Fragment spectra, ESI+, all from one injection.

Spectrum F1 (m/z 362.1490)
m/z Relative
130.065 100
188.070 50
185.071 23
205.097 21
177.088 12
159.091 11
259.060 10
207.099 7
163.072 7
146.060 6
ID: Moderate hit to Indole-3-acetyl-L-tryptophan, c1ccc2c(CC(=O)NC(Cc3c[nH]c4ccccc34)C(=O)O)c[nH]c2c1; C21H19N3O3 as [M+H]+. The formula is firmer than the structure. Compound class: Carboxylic acids and derivatives. Retention time: 4.5 min.
Annotated peaks: m/z 205.097 C11H13N2O2+; m/z 188.070 C11H10NO2+; m/z 185.071 C11H9N2O+; m/z 159.091 C10H11N2+; m/z 146.060 C9H8NO+; m/z 130.065 C9H8N+

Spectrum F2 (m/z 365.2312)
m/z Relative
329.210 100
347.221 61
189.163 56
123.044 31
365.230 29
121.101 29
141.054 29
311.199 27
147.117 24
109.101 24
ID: Ion formula C21H33O5+; adduct and structure open. Estimated probability 1.00. Retention time: 4.5 min.
Annotated peaks: m/z 365.230 C21H33O5+ precursor; m/z 347.221 C21H31O4+ (H2O lost); m/z 329.210 C21H29O3+ (2 H2O lost); m/z 311.199 C21H27O2+ (3 H2O lost); m/z 189.163 C14H21+; m/z 147.117 C11H15+; m/z 141.054 C7H9O3+; m/z 123.044 C7H7O2+; m/z 121.101 C9H13+; m/z 109.101 C8H13+

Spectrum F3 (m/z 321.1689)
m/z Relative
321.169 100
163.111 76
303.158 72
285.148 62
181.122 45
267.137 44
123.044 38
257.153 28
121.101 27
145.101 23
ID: Ion C18H25O5+, likely [M+H]+ of C18H24O5; structure open. Estimated probability 0.97. Retention time: 4.5 min.
Structure candidates for C18H24O5 [M+H]+, most likely first: CC12CCC3C(CCC4(O)C(O)C(=O)C=CC34O)C1CCC2=O, p=0.04; Tricycloalternarene L, CC(CCC(=O)O)C1=CCC2(C)OC3=C(CC12)C(=O)CCC3O, p=0.03; Tricycloalternarene a, CC(CCC(=O)O)C1=CCC2(C)OC3=C(CC12)C(=O)C(O)CC3, p=0.03; something else, p=0.90
Annotated peaks: m/z 321.169 C18H25O5+ precursor; m/z 303.158 C18H23O4+ (H2O lost); m/z 285.148 C18H21O3+ (2 H2O lost); m/z 267.137 C18H19O2+ (3 H2O lost); m/z 257.153 C17H21O2+ (CH2O2 + H2O lost); m/z 181.122 C11H17O2+; m/z 163.111 C11H15O+; m/z 145.101 C11H13+; m/z 123.044 C7H7O2+; m/z 121.101 C9H13+

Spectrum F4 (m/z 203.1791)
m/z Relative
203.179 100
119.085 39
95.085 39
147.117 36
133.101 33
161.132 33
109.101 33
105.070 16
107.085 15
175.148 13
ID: Ion formula C15H23+; adduct and structure open. Estimated probability 1.00. Retention time: 4.6 min.
Annotated peaks: m/z 203.179 C15H23+ precursor; m/z 175.148 C13H19+ (C2H4 lost); m/z 161.132 C12H17+ (C3H6 lost); m/z 147.117 C11H15+ (C4H8 lost); m/z 133.101 C10H13+ (C5H10 lost); m/z 119.085 C9H11+ (C6H12 lost); m/z 109.101 C8H13+ (C7H10 lost); m/z 107.085 C8H11+ (C7H12 lost); m/z 105.070 C8H9+ (C7H14 lost); m/z 95.085 C7H11+

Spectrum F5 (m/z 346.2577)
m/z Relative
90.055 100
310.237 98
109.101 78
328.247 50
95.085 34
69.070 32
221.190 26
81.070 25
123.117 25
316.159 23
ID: Ion C18H36NO5+, likely [M+H]+ of C18H35NO5; structure open. Estimated probability 0.92. Retention time: 4.6 min.
Annotated peaks: m/z 328.247 C18H34NO4+ (H2O lost); m/z 310.237 C18H32NO3+ (2 H2O lost); m/z 221.190 C15H25O+; m/z 123.117 C9H15+; m/z 109.101 C8H13+; m/z 95.085 C7H11+; m/z 90.055 C3H8NO2+; m/z 81.070 C6H9+; m/z 69.070 C5H9+

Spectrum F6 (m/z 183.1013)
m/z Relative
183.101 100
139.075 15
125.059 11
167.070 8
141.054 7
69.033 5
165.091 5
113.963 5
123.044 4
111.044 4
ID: Ion formula C10H15O3+; adduct and structure open. Estimated probability 1.00. Retention time: 4.6 min.
Annotated peaks: m/z 183.101 C10H15O3+ precursor; m/z 167.070 C9H11O3+ (CH4 lost); m/z 165.091 C10H13O2+ (H2O lost); m/z 141.054 C7H9O3+ (C3H6 lost); m/z 139.075 C8H11O2+ (C2H4O lost); m/z 125.059 C7H9O2+ (C3H6O lost); m/z 123.044 C7H7O2+ (C3H8O lost); m/z 111.044 C6H7O2+ (C4H8O lost); m/z 69.033 C4H5O+

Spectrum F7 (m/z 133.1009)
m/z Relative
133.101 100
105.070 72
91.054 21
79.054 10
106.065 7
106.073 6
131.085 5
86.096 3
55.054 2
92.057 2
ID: Ion formula C10H13+; adduct and structure open. Estimated probability 1.00. Retention time: 4.6 min.
Annotated peaks: m/z 133.101 C10H13+ precursor; m/z 105.070 C8H9+ (C2H4 lost); m/z 91.054 C7H7+ (C3H6 lost); m/z 79.054 C6H7+ (C4H6 lost)

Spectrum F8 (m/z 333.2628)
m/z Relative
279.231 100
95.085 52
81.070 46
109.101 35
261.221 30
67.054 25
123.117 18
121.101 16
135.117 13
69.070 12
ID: Ion C18H37O5+, likely [M+H]+ of C18H36O5; structure open. Likely class: Fatty Acyls. Estimated probability 0.99. Retention time: 4.6 min.
Annotated peaks: m/z 279.231 C18H31O2+ (3 H2O lost); m/z 261.221 C18H29O+ (H8O4 lost); m/z 135.117 C10H15+; m/z 123.117 C9H15+; m/z 121.101 C9H13+; m/z 109.101 C8H13+; m/z 95.085 C7H11+; m/z 81.070 C6H9+; m/z 69.070 C5H9+; m/z 67.054 C5H7+

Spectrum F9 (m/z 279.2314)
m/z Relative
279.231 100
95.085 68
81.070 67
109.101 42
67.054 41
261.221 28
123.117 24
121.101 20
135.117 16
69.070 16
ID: Ion formula C18H31O2+; adduct and structure open. Likely class: Fatty Acyls. Possibly formed in the source. Estimated probability 1.00. Retention time: 4.6 min.
Annotated peaks: m/z 279.231 C18H31O2+ precursor; m/z 261.221 C18H29O+ (H2O lost); m/z 135.117 C10H15+; m/z 123.117 C9H15+; m/z 121.101 C9H13+; m/z 109.101 C8H13+; m/z 95.085 C7H11+; m/z 81.070 C6H9+; m/z 69.070 C5H9+; m/z 67.054 C5H7+

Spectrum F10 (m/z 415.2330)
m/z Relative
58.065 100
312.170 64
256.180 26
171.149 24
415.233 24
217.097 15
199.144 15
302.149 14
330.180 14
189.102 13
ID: Putatively Tentoxin (C22H30N4O4, [M+H]+): CC(C)CC1NC(=O)C(C)N(C)C(=O)CNC(=O)C(=Cc2ccccc2)N(C)C1=O A positional isomer or stereoisomer could give the same spectrum. Class: Organic acids and derivatives > Carboxylic acids and derivatives. Retention time: 4.6 min.
Annotated peaks: m/z 415.233 C22H31N4O4+ precursor; m/z 330.180 C18H24N3O3+ (C4H7NO lost); m/z 312.170 C18H22N3O2+; m/z 302.149 C16H20N3O3+; m/z 256.180 C16H22N3+; m/z 217.097 C12H13N2O2+; m/z 199.144 C10H19N2O2+; m/z 189.102 C11H13N2O+; m/z 171.149 C9H19N2O+; m/z 58.065 C3H8N+

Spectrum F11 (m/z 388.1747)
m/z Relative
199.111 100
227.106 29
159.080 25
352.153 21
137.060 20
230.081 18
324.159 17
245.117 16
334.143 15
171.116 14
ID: Ion C21H26NO6+, likely [M+H]+ of C21H25NO6; structure open. Estimated probability 0.95. Retention time: 4.6 min.
Structure candidates for C21H25NO6 [M+H]+, most likely first: CC=C(C=C(C)C=CC=CC=C(C)C(=O)C1C(=O)NC2(O)CCOC12)C(=O)O, p=0.19; CC=C(C=C(C)C=CC=CC=C(C)C(=O)C12OC1C(C)(O)NC2=O)C(=O)OC (in silico), p=0.04; something else, p=0.77
Annotated peaks: m/z 352.153 C21H22NO4+ (2 H2O lost); m/z 334.143 C21H20NO3+ (3 H2O lost); m/z 324.159 C20H22NO3+ (CH2O2 + H2O lost); m/z 245.117 C15H17O3+; m/z 230.081 C13H12NO3+; m/z 227.106 C15H15O2+; m/z 199.111 C14H15O+; m/z 171.116 C13H15+; m/z 159.080 C11H11O+; m/z 137.060 C8H9O2+

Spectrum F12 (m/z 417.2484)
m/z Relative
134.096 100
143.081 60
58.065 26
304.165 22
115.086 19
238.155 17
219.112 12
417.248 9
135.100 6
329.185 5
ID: Ion C22H33N4O4+, likely [M+H]+ of C22H32N4O4; structure open. Likely class: Carboxylic acids and derivatives. Estimated probability 1.00. Retention time: 4.6 min.
Structure candidates for C22H32N4O4 [M+H]+, most likely first: CC(C)CC1N=C(O)C(C)N(C)C(=O)CN=C(O)C(Cc2ccccc2)N(C)C1=O, p=0.14; CC(C)CC1NC(=O)C(Cc2ccccc2)N(C)C(=O)CNC(=O)C(C)N(C)C1=O (in silico), p=0.03; something else, p=0.83
Annotated peaks: m/z 417.248 C22H33N4O4+ precursor; m/z 329.185 C19H25N2O3+ (C3H8N2O lost); m/z 304.165 C16H22N3O3+; m/z 238.155 C12H20N3O2+; m/z 219.112 C12H15N2O2+; m/z 143.081 C6H11N2O2+; m/z 134.096 C9H12N+; m/z 115.086 C5H11N2O+; m/z 58.065 C3H8N+

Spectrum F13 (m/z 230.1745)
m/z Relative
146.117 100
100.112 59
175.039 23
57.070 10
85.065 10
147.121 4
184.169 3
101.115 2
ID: Ion C12H24NO3+, likely [M+H]+ of C12H23NO3; structure open. Likely class: Carboxylic acids and derivatives. Estimated probability 0.99. Retention time: 4.6 min.
Annotated peaks: m/z 146.117 C7H16NO2+ (C5H8O lost); m/z 100.112 C6H14N+; m/z 85.065 C5H9O+; m/z 57.070 C4H9+

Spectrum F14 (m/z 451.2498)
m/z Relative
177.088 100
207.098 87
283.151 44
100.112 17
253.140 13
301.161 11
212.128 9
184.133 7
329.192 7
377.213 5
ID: No confident match or formula. Retention time: 4.7 min.

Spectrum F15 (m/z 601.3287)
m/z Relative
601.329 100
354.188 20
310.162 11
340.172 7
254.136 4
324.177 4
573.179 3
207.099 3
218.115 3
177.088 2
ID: Not annotated. Retention time: 4.7 min.

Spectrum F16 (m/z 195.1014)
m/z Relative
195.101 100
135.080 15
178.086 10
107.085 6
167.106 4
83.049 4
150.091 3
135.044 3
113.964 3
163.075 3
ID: Ion formula C11H15O3+; adduct and structure open. Estimated probability 0.99. Retention time: 4.8 min.
Annotated peaks: m/z 195.101 C11H15O3+ precursor; m/z 167.106 C10H15O2+ (CO lost); m/z 163.075 C10H11O2+ (CH4O lost); m/z 135.080 C9H11O+ (C2H4O2 lost); m/z 135.044 C8H7O2+ (C3H8O lost); m/z 107.085 C8H11+ (C3H4O3 lost); m/z 83.049 C5H7O+

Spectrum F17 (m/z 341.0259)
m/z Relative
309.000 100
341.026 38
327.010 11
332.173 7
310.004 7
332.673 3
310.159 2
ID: Ion C15H10NaO8+, likely [M+Na]+ of C15H10O8; structure open. Estimated probability 0.98. Retention time: 4.8 min.
Structure candidates for C15H10O8 [M+Na]+, most likely first: Lateropyrone, COC(=O)c1oc(=O)c2c(O)c3c(=O)cc(C)oc3cc2c1O, p=0.24; 4-O-Carbomethoxylamellicolic anhydride, COC(=O)c1c(O)c2c3c(c(O)cc(O)c3c1C)C(=O)OC2=O, p=0.15; something else, p=0.61
Annotated peaks: m/z 341.026 C15H10NaO8+ precursor; m/z 327.010 C14H8NaO8+ (CH2 lost)

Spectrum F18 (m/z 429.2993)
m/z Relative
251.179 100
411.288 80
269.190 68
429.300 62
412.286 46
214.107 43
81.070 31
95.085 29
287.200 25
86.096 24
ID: Formula only (level 4): ion C27H41O4+; adduct uncertain. Retention time: 4.8 min.
Annotated peaks: m/z 429.300 C27H41O4+ precursor; m/z 411.288 C27H39O3+ (H2O lost); m/z 287.200 C19H27O2+; m/z 269.190 C19H25O+; m/z 251.179 C19H23+; m/z 95.085 C7H11+; m/z 81.070 C6H9+

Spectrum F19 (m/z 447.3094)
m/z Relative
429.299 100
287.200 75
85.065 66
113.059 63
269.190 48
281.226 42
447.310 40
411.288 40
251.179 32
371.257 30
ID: Ion formula C27H43O5+; adduct and structure open. Likely class: Steroids and steroid derivatives. Estimated probability 1.00. Retention time: 4.8 min.
Annotated peaks: m/z 447.310 C27H43O5+ precursor; m/z 429.299 C27H41O4+ (H2O lost); m/z 411.288 C27H39O3+ (2 H2O lost); m/z 371.257 C24H35O3+ (C3H8O2 lost); m/z 287.200 C19H27O2+; m/z 281.226 C21H29+; m/z 269.190 C19H25O+; m/z 113.059 C6H9O2+; m/z 85.065 C5H9O+

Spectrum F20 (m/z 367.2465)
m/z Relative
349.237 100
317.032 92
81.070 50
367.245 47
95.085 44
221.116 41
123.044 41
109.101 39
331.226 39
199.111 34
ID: Ion C21H35O5+, likely [M+H]+ of C21H34O5; structure open. Estimated probability 0.92. Retention time: 4.8 min.
Annotated peaks: m/z 367.245 C21H35O5+ precursor; m/z 349.237 C21H33O4+ (H2O lost); m/z 331.226 C21H31O3+ (2 H2O lost); m/z 221.116 C13H17O3+; m/z 199.111 C14H15O+; m/z 123.044 C7H7O2+; m/z 109.101 C8H13+; m/z 95.085 C7H11+; m/z 81.070 C6H9+

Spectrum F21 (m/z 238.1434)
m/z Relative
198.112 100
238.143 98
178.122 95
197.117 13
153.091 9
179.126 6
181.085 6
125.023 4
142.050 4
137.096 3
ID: Ion formula C13H20NO3+; adduct and structure open. Estimated probability 1.00. Retention time: 4.9 min.
Annotated peaks: m/z 238.143 C13H20NO3+ precursor; m/z 198.112 C10H16NO3+ (C3H4 lost); m/z 197.117 C11H17O3+ (C2H3N lost); m/z 181.085 C10H13O3+ (C3H7N lost); m/z 178.122 C11H16NO+ (C2H4O2 lost); m/z 153.091 C9H13O2+ (C4H7NO lost)

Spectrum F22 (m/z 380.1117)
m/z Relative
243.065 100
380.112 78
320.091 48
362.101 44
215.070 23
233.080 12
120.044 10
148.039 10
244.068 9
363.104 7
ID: Ion C21H18NO6+, likely [M+H]+ of C21H17NO6; structure open. Estimated probability 0.90. Retention time: 4.9 min.
Annotated peaks: m/z 380.112 C21H18NO6+ precursor; m/z 362.101 C21H16NO5+ (H2O lost); m/z 320.091 C19H14NO4+ (C2H4O2 lost); m/z 243.065 C14H11O4+; m/z 233.080 C13H13O4+; m/z 215.070 C13H11O3+; m/z 148.039 C8H6NO2+; m/z 120.044 C7H6NO+

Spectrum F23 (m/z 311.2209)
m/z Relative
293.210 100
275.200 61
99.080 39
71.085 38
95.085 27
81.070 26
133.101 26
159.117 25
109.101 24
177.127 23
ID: Ion formula C18H31O4+; adduct and structure open. Estimated probability 1.00. Retention time: 4.9 min.
Annotated peaks: m/z 293.210 C18H29O3+ (H2O lost); m/z 275.200 C18H27O2+ (2 H2O lost); m/z 177.127 C12H17O+; m/z 159.117 C12H15+; m/z 133.101 C10H13+; m/z 109.101 C8H13+; m/z 99.080 C6H11O+; m/z 95.085 C7H11+; m/z 81.070 C6H9+; m/z 71.085 C5H11+

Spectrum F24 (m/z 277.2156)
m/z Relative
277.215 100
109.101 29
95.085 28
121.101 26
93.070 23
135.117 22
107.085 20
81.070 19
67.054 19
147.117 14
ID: Ion formula C18H29O2+; adduct and structure open. Likely class: Fatty Acyls. Estimated probability 1.00. Retention time: 4.9 min.
Annotated peaks: m/z 277.215 C18H29O2+ precursor; m/z 147.117 C11H15+; m/z 135.117 C10H15+; m/z 121.101 C9H13+; m/z 109.101 C8H13+; m/z 107.085 C8H11+; m/z 95.085 C7H11+; m/z 93.070 C7H9+; m/z 81.070 C6H9+; m/z 67.054 C5H7+

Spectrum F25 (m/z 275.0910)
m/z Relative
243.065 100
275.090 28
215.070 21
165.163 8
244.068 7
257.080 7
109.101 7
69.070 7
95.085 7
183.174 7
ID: Ion C15H15O5+, likely [M+H]+ of C15H14O5; structure open. Estimated probability 0.84. Retention time: 4.9 min.
Annotated peaks: m/z 275.090 C15H15O5+ precursor; m/z 257.080 C15H13O4+ (H2O lost); m/z 243.065 C14H11O4+ (CH4O lost); m/z 215.070 C13H11O3+ (C2H4O2 lost); m/z 95.085 C7H11+; m/z 69.070 C5H9+

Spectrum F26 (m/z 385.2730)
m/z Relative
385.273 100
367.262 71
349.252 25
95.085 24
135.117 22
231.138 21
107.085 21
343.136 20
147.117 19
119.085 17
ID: Ion formula C25H37O3+; adduct and structure open. Estimated probability 1.00. Retention time: 4.9 min.
Annotated peaks: m/z 385.273 C25H37O3+ precursor; m/z 367.262 C25H35O2+ (H2O lost); m/z 349.252 C25H33O+ (2 H2O lost); m/z 231.138 C15H19O2+; m/z 147.117 C11H15+; m/z 135.117 C10H15+; m/z 119.085 C9H11+; m/z 107.085 C8H11+; m/z 95.085 C7H11+

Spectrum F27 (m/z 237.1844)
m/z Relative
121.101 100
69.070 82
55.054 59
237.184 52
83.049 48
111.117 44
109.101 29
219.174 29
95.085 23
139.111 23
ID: Ion formula C15H25O2+; adduct and structure open. Estimated probability 1.00. Retention time: 5.0 min.
Annotated peaks: m/z 237.184 C15H25O2+ precursor; m/z 219.174 C15H23O+ (H2O lost); m/z 139.111 C9H15O+ (C6H10O lost); m/z 121.101 C9H13+; m/z 111.117 C8H15+; m/z 109.101 C8H13+; m/z 95.085 C7H11+; m/z 83.049 C5H7O+; m/z 69.070 C5H9+; m/z 55.054 C4H7+

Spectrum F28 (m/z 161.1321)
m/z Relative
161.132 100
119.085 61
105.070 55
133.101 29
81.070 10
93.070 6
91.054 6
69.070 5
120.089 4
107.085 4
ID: Ion formula C12H17+; adduct and structure open. Estimated probability 0.99. Retention time: 5.0 min.
Annotated peaks: m/z 161.132 C12H17+ precursor; m/z 133.101 C10H13+ (C2H4 lost); m/z 119.085 C9H11+ (C3H6 lost); m/z 107.085 C8H11+ (C4H6 lost); m/z 105.070 C8H9+ (C4H8 lost); m/z 93.070 C7H9+ (C5H8 lost); m/z 91.054 C7H7+ (C5H10 lost); m/z 81.070 C6H9+ (C6H8 lost); m/z 69.070 C5H9+ (C7H8 lost)

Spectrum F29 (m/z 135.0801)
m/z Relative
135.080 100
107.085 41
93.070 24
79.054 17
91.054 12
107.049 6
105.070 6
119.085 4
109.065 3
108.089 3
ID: Ion formula C9H11O+; adduct and structure open. Estimated probability 1.00. Retention time: 5.0 min.
Annotated peaks: m/z 135.080 C9H11O+ precursor; m/z 109.065 C7H9O+ (C2H2 lost); m/z 107.085 C8H11+ (CO lost); m/z 107.049 C7H7O+ (C2H4 lost); m/z 105.070 C8H9+ (CH2O lost); m/z 93.070 C7H9+ (C2H2O lost); m/z 91.054 C7H7+ (C2H4O lost); m/z 79.054 C6H7+ (C3H4O lost)

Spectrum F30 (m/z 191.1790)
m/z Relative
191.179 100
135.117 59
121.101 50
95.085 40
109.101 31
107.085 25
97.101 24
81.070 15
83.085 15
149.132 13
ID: Ion formula C14H23+; adduct and structure open. Estimated probability 1.00. Retention time: 5.0 min.
Annotated peaks: m/z 191.179 C14H23+ precursor; m/z 149.132 C11H17+ (C3H6 lost); m/z 135.117 C10H15+ (C4H8 lost); m/z 121.101 C9H13+ (C5H10 lost); m/z 109.101 C8H13+ (C6H10 lost); m/z 107.085 C8H11+ (C6H12 lost); m/z 97.101 C7H13+ (C7H10 lost); m/z 95.085 C7H11+ (C7H12 lost); m/z 83.085 C6H11+; m/z 81.070 C6H9+

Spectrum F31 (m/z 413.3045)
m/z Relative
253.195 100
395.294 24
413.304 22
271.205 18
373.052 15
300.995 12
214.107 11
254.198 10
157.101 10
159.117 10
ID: Ion formula C27H41O3+; adduct and structure open. Likely class: Steroids and steroid derivatives. Estimated probability 0.99. Retention time: 5.1 min.
Annotated peaks: m/z 413.304 C27H41O3+ precursor; m/z 395.294 C27H39O2+ (H2O lost); m/z 271.205 C19H27O+; m/z 253.195 C19H25+; m/z 159.117 C12H15+; m/z 157.101 C12H13+

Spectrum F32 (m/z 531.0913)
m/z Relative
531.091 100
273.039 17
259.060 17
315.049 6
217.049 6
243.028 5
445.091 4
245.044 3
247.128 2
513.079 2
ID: Ion C28H19O11+, likely [M+H]+ of C28H18O11; structure open. Estimated probability 0.98. Retention time: 5.1 min.
Structure candidates for C28H18O11 [M+H]+, most likely first: dialtenuisol, COc1cc(O)c2c(=O)oc3c(-c4c(O)cc5c(c4O)c(=O)oc4cc(O)cc(C)c45)c(O)c(O)cc3c2c1, p=0.16; something else, p=0.84
Annotated peaks: m/z 531.091 C28H19O11+ precursor; m/z 513.079 C28H17O10+ (H2O lost); m/z 445.091 C25H17O8+ (C3H2O3 lost); m/z 315.049 C16H11O7+; m/z 273.039 C14H9O6+; m/z 259.060 C14H11O5+; m/z 245.044 C13H9O5+; m/z 243.028 C13H7O5+; m/z 217.049 C12H9O4+

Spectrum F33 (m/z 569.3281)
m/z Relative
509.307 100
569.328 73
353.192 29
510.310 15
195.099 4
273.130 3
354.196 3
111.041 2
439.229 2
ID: Ion C28H50NaO10+, likely [M+Na]+ of C28H50O10; structure open. Likely class: Prenol lipids. Estimated probability 0.99. Retention time: 5.1 min.
Structure candidates for C28H50O10 [M+Na]+, most likely first: Cosmosporaside H, CC(=O)OC(CC(O)C(C)(O)CCC=C(C)C)C(C)=CCOC(C(O)CO)C(O)C(CO)OCC=C(C)C, p=0.18; something else, p=0.82
Annotated peaks: m/z 569.328 C28H50NaO10+ precursor; m/z 509.307 C26H46NaO8+ (C2H4O2 lost); m/z 353.192 C17H30NaO6+

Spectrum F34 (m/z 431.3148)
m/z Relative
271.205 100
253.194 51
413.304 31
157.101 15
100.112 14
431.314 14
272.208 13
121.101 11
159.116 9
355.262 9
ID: Ion formula C27H43O4+; adduct and structure open. Likely class: Steroids and steroid derivatives. Estimated probability 1.00. Retention time: 5.2 min.
Annotated peaks: m/z 431.314 C27H43O4+ precursor; m/z 413.304 C27H41O3+ (H2O lost); m/z 355.262 C24H35O2+ (C3H8O2 lost); m/z 271.205 C19H27O+; m/z 253.194 C19H25+; m/z 159.116 C12H15+; m/z 157.101 C12H13+; m/z 121.101 C9H13+

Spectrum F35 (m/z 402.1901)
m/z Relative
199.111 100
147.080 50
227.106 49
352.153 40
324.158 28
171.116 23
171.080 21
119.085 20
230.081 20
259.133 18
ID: Ion C22H28NO6+, likely [M+H]+ of C22H27NO6; structure open. Estimated probability 0.95. Retention time: 5.2 min.
Structure candidates for C22H27NO6 [M+H]+, most likely first: Lucilactaene, CC=C(C=C(C)C=CC=CC=C(C)C(=O)C1C(O)=NC2(O)CCOC12)C(=O)OC, p=0.32; CC=C(C=C(C)C=CC=CC=C(C)C(=O)C12OC1C(CCO)NC2=O)C(=O)OC, p=0.15; something else, p=0.53
Annotated peaks: m/z 352.153 C21H22NO4+ (CH6O2 lost); m/z 324.158 C20H22NO3+ (C2H6O3 lost); m/z 259.133 C16H19O3+; m/z 230.081 C13H12NO3+; m/z 227.106 C15H15O2+; m/z 199.111 C14H15O+; m/z 171.116 C13H15+; m/z 171.080 C12H11O+; m/z 147.080 C10H11O+; m/z 119.085 C9H11+

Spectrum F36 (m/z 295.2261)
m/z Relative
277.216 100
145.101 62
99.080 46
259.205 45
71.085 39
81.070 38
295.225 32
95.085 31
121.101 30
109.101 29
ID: Ion C18H31O3+, likely [M+H]+ of C18H30O3; structure open. Estimated probability 0.98. Retention time: 5.2 min.
Annotated peaks: m/z 295.225 C18H31O3+ precursor; m/z 277.216 C18H29O2+ (H2O lost); m/z 259.205 C18H27O+ (2 H2O lost); m/z 145.101 C11H13+; m/z 121.101 C9H13+; m/z 109.101 C8H13+; m/z 99.080 C6H11O+; m/z 95.085 C7H11+; m/z 81.070 C6H9+; m/z 71.085 C5H11+

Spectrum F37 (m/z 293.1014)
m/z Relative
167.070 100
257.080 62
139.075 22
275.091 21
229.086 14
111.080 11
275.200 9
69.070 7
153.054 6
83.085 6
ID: Ion C15H17O6+, likely [M+H]+ of C15H16O6; structure open. Estimated probability 1.00. Retention time: 5.3 min.
Structure candidates for C15H16O6 [M+H]+, most likely first: Altenuene, COc1cc(O)c2c(c1)C1=CC(O)C(O)CC1(C)OC2=O, p=0.46; something else, p=0.54
Annotated peaks: m/z 275.091 C15H15O5+ (H2O lost); m/z 257.080 C15H13O4+ (2 H2O lost); m/z 229.086 C14H13O3+ (CH2O2 + H2O lost); m/z 167.070 C9H11O3+; m/z 153.054 C8H9O3+; m/z 139.075 C8H11O2+; m/z 111.080 C7H11O+; m/z 83.085 C6H11+; m/z 69.070 C5H9+

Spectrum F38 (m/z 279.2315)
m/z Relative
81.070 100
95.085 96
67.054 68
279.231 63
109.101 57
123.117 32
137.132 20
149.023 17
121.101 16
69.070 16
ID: Ion formula C18H31O2+; adduct and structure open. Likely class: Fatty Acyls. Estimated probability 1.00. Retention time: 5.3 min.
Annotated peaks: m/z 279.231 C18H31O2+ precursor; m/z 137.132 C10H17+; m/z 123.117 C9H15+; m/z 121.101 C9H13+; m/z 109.101 C8H13+; m/z 95.085 C7H11+; m/z 81.070 C6H9+; m/z 69.070 C5H9+; m/z 67.054 C5H7+

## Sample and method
Sample origin: Alternaria
Acquired on: Q Exactive
Sample: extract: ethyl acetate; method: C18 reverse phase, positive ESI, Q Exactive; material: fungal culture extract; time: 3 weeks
Dataset: Chemical and Genetic Fungal Diversity
MassIVE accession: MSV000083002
